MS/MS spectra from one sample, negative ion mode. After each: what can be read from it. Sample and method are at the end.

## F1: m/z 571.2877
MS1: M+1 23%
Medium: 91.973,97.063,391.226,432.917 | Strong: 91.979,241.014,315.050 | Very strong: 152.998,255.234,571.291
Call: LPI 16:0, C25H49O12P, [M-H]-; lysophosphatidylinositol by its class-specific fragments. Eluted at 2.9 min. CE 27.5.
Peaks: 255.234 C16H31O2- | 315.050 C9H16O10P- | 391.226 C19H36O6P- | 571.291 C25H48O12P- precursor

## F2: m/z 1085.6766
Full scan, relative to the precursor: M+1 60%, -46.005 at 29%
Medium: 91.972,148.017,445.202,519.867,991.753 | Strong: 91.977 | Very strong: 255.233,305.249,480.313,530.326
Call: No confident match or formula. Eluted at 3.0 min. CE 27.5.

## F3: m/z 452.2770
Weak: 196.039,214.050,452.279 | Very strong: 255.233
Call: [M-H]- of LPE 16:0, C21H44NO7P (rule-based lipid annotation). Eluted at 3.1 min. CE 27.5.
Peaks: 255.233 C16H31O2- | 452.279 C21H43NO7P- precursor

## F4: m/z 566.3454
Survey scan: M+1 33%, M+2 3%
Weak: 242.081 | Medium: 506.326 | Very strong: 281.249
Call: [M+HCOO]- of LPC 18:1, C26H52NO7P (rule-based lipid annotation). Eluted at 3.1 min. CE 27.5.
Peaks: 281.249 C18H33O2- | 506.326 C25H49NO7P-

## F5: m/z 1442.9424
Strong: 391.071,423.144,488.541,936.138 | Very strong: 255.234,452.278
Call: No confident match or formula. Eluted at 3.2 min. CE 27.5.

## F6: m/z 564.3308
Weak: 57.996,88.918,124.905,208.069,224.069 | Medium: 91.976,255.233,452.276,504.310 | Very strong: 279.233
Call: Lipid: LPC 18:2 (C26H50NO7P, [M+HCOO]-). The chain is known only by its carbons and double bonds. Eluted at 3.2 min. CE 27.5.
Peaks: 224.069 C7H15NO5P- | 255.233 C16H31O2- | 279.233 C18H31O2- | 504.310 C25H47NO7P-

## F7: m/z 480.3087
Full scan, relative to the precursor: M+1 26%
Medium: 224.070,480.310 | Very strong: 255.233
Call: Composition C23H47NO7P-; not identified further. Class: Glycerophospholipids. Confidence 1.00. Eluted at 3.4 min. CE 27.5.
Peaks: 224.070 C7H15NO5P- | 255.233 C16H31O2- | 480.310 C23H47NO7P- precursor

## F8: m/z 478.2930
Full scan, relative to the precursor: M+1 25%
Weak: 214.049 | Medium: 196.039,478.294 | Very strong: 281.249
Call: Lipid: LPE 18:1 (C23H46NO7P, [M-H]-). Eluted at 3.4 min. CE 27.5.
Peaks: 196.039 C5H11NO5P- | 281.249 C18H33O2- | 478.294 C23H45NO7P- precursor

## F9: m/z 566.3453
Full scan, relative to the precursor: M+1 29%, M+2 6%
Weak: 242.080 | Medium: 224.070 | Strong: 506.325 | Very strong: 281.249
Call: Fragments are those of a lysophosphatidylcholine. Mass fits LPC 18:1, C26H52NO7P, as [M+HCOO]-. Eluted at 3.5 min. CE 27.5.
Peaks: 224.070 C7H15NO5P- | 281.249 C18H33O2- | 506.325 C25H49NO7P-

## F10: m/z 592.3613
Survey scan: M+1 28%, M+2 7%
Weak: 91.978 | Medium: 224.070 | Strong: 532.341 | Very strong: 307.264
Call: Fragments are those of a lysophosphatidylcholine. Mass fits LPC 20:2, C28H54NO7P, as [M+HCOO]-. Eluted at 3.5 min. CE 27.5.
Peaks: 224.070 C7H15NO5P- | 307.264 C20H35O2- | 532.341 C27H51NO7P-

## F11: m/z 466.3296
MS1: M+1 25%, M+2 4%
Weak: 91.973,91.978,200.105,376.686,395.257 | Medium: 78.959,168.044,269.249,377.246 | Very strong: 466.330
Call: Composition C23H49NO6P-; not identified further. Confidence 0.94. Eluted at 3.7 min. CE 27.5.
Peaks: 78.959 O3P- | 168.044 C4H11NO4P- | 200.105 C6H19NO4P- | 269.249 C17H33O2- | 377.246 C19H38O5P- | 395.257 C19H40O6P- | 466.330 C23H49NO6P- precursor

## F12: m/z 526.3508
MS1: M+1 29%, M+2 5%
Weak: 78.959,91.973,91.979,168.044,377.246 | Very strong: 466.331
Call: C25H53NO8P-; most likely C24H52NO6P as [M+HCOO]-. No structure assigned. Class: Glycerophospholipids. Confidence 0.99. Eluted at 3.7 min. CE 27.5.
Peaks: 377.246 C19H38O5P- | 466.331 C23H49NO6P-

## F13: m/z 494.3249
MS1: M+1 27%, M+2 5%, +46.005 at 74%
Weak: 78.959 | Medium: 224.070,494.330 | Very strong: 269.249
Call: C24H49NO7P-; most likely C24H50NO7P as [M-H]-. No structure assigned. Class: Glycerophospholipids. Confidence 0.91. Eluted at 3.7 min. CE 27.5.
Peaks: 224.070 C7H15NO5P- | 269.249 C17H33O2- | 494.330 C24H49NO7P- precursor

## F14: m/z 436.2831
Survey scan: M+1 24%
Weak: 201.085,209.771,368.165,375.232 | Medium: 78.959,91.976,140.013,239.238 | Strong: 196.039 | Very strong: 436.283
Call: Composition C21H43NO6P-; not identified further. Class: Glycerophospholipids. Confidence 1.00. Eluted at 3.7 min. CE 27.5.
Peaks: 78.959 O3P- | 140.013 C2H7NO4P- | 196.039 C5H11NO5P- | 239.238 C16H31O- | 375.232 C19H36O5P- | 436.283 C21H43NO6P- precursor

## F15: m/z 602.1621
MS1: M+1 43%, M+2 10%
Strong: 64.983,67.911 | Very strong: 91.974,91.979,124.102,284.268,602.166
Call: No confident match or formula. Eluted at 3.7 min. CE 27.5.

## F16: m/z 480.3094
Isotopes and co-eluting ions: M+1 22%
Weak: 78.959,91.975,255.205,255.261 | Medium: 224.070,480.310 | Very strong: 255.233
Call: Composition C23H47NO7P-; not identified further. Class: Glycerophospholipids. Confidence 1.00. Eluted at 3.7 min. CE 27.5.
Peaks: 224.070 C7H15NO5P- | 255.233 C16H31O2- | 480.310 C23H47NO7P- precursor

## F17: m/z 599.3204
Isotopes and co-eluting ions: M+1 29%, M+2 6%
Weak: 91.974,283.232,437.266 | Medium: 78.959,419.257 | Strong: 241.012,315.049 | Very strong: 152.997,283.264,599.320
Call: LPI 18:0, C27H53O12P, [M-H]-; lysophosphatidylinositol by its class-specific fragments. Eluted at 3.8 min. CE 27.5.
Peaks: 78.959 O3P- | 152.997 C3H6O5P- | 241.012 C6H10O8P- | 283.264 C18H35O2- | 419.257 C21H40O6P- | 599.320 C27H52O12P- precursor

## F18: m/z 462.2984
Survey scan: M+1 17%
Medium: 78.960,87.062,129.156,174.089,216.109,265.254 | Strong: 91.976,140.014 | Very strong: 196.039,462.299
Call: Composition C23H45NO6P-; not identified further. Class: Glycerophospholipids. Confidence 0.99. Eluted at 3.8 min. CE 27.5.
Peaks: 78.960 O3P- | 196.039 C5H11NO5P- | 265.254 C18H33O- | 462.299 C23H45NO6P- precursor

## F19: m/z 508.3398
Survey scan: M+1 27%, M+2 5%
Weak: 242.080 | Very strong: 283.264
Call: C25H51NO7P-; most likely C25H52NO7P as [M-H]-. No structure assigned. Confidence 0.99. Eluted at 3.9 min. CE 27.5.
Candidates for C25H52NO7P [M-H]-, with the chance of each: CCCCCCCCCCCCCCCCCC(=O)OCC(O)COP(=O)(O)OCCN(C)C (47%) | other (53%)
Peaks: 283.264 C18H35O2-

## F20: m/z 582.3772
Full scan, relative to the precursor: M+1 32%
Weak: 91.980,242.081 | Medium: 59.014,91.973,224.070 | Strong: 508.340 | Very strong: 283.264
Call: C26H54NO7P, [M+CH3COO]-: LPC 18:0 or an isomer (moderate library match). The spectrum gives chain length, not branching or attachment site. Eluted at 4.0 min. CE 27.5.
Peaks: 224.070 C7H15NO5P- | 242.081 C7H17NO6P- | 283.264 C18H35O2- | 508.340 C25H51NO7P-

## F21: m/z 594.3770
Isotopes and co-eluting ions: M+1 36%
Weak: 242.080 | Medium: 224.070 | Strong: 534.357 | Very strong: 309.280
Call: Lipid: LPC 20:1 (C28H56NO7P, [M+HCOO]-). Double-bond position and branching are not determined. Eluted at 4.1 min. CE 27.5.
Peaks: 224.070 C7H15NO5P- | 309.280 C20H37O2- | 534.357 C27H53NO7P-

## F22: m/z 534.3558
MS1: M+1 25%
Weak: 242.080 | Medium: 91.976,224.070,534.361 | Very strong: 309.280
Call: Composition C27H53NO7P-; not identified further. Class: Glycerophospholipids. Confidence 0.91. Eluted at 4.1 min. CE 27.5.
Peaks: 224.070 C7H15NO5P- | 309.280 C20H37O2- | 534.361 C27H53NO7P- precursor

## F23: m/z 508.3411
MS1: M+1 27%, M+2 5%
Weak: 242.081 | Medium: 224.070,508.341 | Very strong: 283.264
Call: Composition C25H51NO7P-; not identified further. Class: Glycerophospholipids. Confidence 1.00. Eluted at 4.2 min. CE 27.5.
Peaks: 224.070 C7H15NO5P- | 283.264 C18H35O2- | 508.341 C25H51NO7P- precursor

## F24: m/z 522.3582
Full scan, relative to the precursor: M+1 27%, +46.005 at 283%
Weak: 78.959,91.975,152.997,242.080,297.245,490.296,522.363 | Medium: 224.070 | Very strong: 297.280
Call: C26H53NO7P-; most likely C26H54NO7P as [M-H]-. No structure assigned. Class: Glycerophospholipids. Confidence 0.97. Eluted at 4.3 min. CE 27.5.
Peaks: 224.070 C7H15NO5P- | 297.280 C19H37O2- | 522.363 C26H53NO7P- precursor

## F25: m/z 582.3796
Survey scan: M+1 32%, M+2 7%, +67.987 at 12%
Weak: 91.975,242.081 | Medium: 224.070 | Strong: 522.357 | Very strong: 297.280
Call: Lipid: LPC 19:0 (C27H56NO7P, [M+HCOO]-). Eluted at 4.4 min. CE 27.5.
Peaks: 224.070 C7H15NO5P- | 297.280 C19H37O2- | 522.357 C26H53NO7P-

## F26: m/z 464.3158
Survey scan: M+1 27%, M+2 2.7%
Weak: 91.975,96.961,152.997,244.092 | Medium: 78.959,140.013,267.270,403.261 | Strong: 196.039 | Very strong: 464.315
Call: Composition C23H47NO6P-; not identified further. Class: Glycerophospholipids. Confidence 1.00. Eluted at 4.4 min. CE 27.5.
Peaks: 78.959 O3P- | 140.013 C2H7NO4P- | 152.997 C3H6O5P- | 196.039 C5H11NO5P- | 267.270 C18H35O- | 403.261 C21H40O5P- | 464.315 C23H47NO6P- precursor

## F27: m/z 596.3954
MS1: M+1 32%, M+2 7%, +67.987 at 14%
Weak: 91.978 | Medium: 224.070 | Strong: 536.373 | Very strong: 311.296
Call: lysophosphatidylcholine; LPC 20:0; C28H58NO7P; [M+HCOO]-. The spectrum gives chain length, not branching or attachment site. Eluted at 4.8 min. CE 27.5.
Peaks: 224.070 C7H15NO5P- | 311.296 C20H39O2- | 536.373 C27H55NO7P-

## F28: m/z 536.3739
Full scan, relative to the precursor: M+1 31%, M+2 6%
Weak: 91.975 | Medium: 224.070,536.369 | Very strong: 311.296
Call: C27H55NO7P-; most likely C27H56NO7P as [M-H]-. No structure assigned. Class: Glycerophospholipids. Confidence 0.97. Eluted at 4.8 min. CE 27.5.
Candidates, with the chance of each: CCCCCCCCCCCCCCCCCCCC(=O)OCC(O)COP(=O)(O)OCCN(C)C as [M-H]- (48%) | CCCCCCCCCCCCCCCCCCOC(=O)CC(O)COP(=O)(O)OCC[N+](C)(C)C as [M-H]- (4%) | other (48%)
Peaks: 224.070 C7H15NO5P- | 311.296 C20H39O2- | 536.369 C27H55NO7P- precursor

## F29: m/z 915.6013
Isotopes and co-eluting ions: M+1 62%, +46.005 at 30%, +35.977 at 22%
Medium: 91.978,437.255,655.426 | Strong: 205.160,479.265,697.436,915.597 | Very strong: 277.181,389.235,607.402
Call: C56H83O10-; most likely C56H84O10 as [M-H]-. No structure assigned. Class: Benzene and substituted derivatives. Confidence 0.96. Eluted at 5.3 min. CE 27.5.
Candidates for C56H84O10 [M-H]-, with the chance of each: CC(C)(C)c1cc(CCC(=O)OCC(CO)(COC(=O)CCc2cc(C(C)(C)C)c(O)c(C(C)(C)C)c2)COC(=O)CCc2cc(C(C)(C)C)c(O)c(C(C)(C)C)c2)cc(C(C)(C)C)c1O (56%) | other (44%)
Peaks: 205.160 C14H21O- | 277.181 C17H25O3- | 389.235 C23H33O5- | 437.255 C24H37O7- | 479.265 C26H39O8- | 607.402 C38H55O6- | 655.426 C39H59O8- | 697.436 C41H61O9- | 915.597 C56H83O10- precursor

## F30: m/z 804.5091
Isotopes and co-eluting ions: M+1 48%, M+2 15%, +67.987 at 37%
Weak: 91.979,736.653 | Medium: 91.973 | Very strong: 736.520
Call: Unassigned. Eluted at 5.8 min. CE 27.5.

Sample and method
Organism: Mus musculus
Acquired on: Thermo Q Exactive Orbitrap
Sample: material: blood plasma; medium: control diet; treatment: dimethyl fumarate; chromatography: Reversed phase; Thermo Acclaim C30 (150 x 2.1mm,3um); sample source: Plasma; diet: ctrl
Study: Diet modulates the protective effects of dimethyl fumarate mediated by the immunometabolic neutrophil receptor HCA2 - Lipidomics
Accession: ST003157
